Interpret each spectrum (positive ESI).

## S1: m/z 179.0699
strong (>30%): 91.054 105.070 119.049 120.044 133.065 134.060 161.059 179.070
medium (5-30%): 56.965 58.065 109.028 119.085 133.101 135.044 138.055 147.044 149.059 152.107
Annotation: Ion formula C10H11O3+; adduct and structure open. Confidence 1.00. RT 3.4 min.
Possible structures for C10H10O3 [M+H]+ (probability): 0.10 Coniferyl aldehyde, COc1cc(C=CC=O)ccc1O; 0.05 CC12C=CC3C(=O)OC(=O)C3C1C2; 0.05 2-hydroxy-2,6-dimethylbenzofuran-3(2H)-one, Cc1ccc2c(c1)OC(C)(O)C2=O; 0.04 Calone, Cc1ccc2c(c1)OCC(=O)CO2; 0.76 something else

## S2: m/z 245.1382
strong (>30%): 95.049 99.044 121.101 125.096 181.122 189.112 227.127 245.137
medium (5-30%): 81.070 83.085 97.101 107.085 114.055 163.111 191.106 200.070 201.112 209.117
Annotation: Formula C12H20O5 ([M+H]+), rings plus double bonds: 3. No structure assigned. RT 3.4 min.

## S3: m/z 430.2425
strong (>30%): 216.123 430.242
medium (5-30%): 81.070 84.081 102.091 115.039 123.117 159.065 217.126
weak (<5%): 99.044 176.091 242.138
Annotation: Ion formula C21H36NO8+; adduct and structure open. Confidence 0.99. RT 3.4 min.

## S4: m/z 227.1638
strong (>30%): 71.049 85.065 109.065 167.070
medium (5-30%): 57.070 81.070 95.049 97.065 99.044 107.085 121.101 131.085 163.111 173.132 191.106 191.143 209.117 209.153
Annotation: C13H23O3+; most likely C13H22O3 as [M+H]+. No structure assigned. Confidence 0.94. RT 3.4 min.

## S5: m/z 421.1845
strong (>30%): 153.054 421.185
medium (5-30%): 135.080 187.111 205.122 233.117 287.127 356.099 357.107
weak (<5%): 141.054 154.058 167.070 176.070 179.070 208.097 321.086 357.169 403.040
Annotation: C22H29O8+; most likely C22H28O8 as [M+H]+. No structure assigned. Confidence 0.95. RT 3.5 min.
Possible structures for C22H28O8 [M+H]+ (probability): 0.07 Emerone A, Cc1oc(=O)c2c(c1C)OC1(C)C(O)C(=O)C3(O)C(C)(C)C(=O)CC3(O)C(C)C1C2; 0.07 Aspertetranone C, Cc1oc(=O)c2c(c1C)OC1(C)C(C2)C(C)C2(O)CC(=O)C(C)(C)C(=O)C2(O)C1O; 0.86 something else

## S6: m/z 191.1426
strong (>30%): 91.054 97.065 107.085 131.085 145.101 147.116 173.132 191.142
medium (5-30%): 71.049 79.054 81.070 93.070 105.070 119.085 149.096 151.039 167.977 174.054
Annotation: Ion formula C13H19O+; adduct and structure open. Confidence 1.00. Co-elutes with S4, which gives this ion as a fragment: possibly formed in the source. RT 3.5 min.

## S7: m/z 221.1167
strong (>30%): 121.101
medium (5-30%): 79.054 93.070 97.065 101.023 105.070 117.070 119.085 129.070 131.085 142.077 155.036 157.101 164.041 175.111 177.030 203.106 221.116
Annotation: Ion formula C13H17O3+; adduct and structure open. Confidence 1.00. RT 3.5 min.

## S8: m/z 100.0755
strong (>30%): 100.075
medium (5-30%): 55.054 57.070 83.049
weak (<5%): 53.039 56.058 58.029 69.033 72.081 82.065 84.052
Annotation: Ion formula C5H10NO+; adduct and structure open. Confidence 1.00. RT 3.5 min.

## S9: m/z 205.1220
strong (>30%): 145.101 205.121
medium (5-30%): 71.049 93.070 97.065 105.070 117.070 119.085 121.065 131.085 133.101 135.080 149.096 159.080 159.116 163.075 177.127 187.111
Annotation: Ion formula C13H17O2+; adduct and structure open. Confidence 1.00. RT 3.5 min.

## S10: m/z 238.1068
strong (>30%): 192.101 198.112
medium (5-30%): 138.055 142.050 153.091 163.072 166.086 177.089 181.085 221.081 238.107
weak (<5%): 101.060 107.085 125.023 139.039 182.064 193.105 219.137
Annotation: C12H16NO4+; most likely C12H15NO4 as [M+H]+. No structure assigned. Confidence 0.76. RT 3.5 min.

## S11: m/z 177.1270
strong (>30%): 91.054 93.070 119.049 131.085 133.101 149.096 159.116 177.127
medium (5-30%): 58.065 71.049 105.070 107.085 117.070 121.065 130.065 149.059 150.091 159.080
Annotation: Ion formula C12H17O+; adduct and structure open. Confidence 1.00. RT 3.5 min.

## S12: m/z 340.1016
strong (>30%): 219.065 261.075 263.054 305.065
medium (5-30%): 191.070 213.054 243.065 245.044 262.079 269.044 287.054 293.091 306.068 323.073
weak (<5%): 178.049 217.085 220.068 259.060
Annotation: Ion formula C15H18NO8+; adduct and structure open. Confidence 1.00. RT 3.6 min.

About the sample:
Source given for the study: Alternaria
Instrument: Q Exactive
Time: 3 weeks
Extract: ethyl acetate
Material: fungal culture extract
Method: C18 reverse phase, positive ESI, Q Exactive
Data set: Chemical and Genetic Fungal Diversity
Keywords: LCMS, ALTERNARIA
Accession: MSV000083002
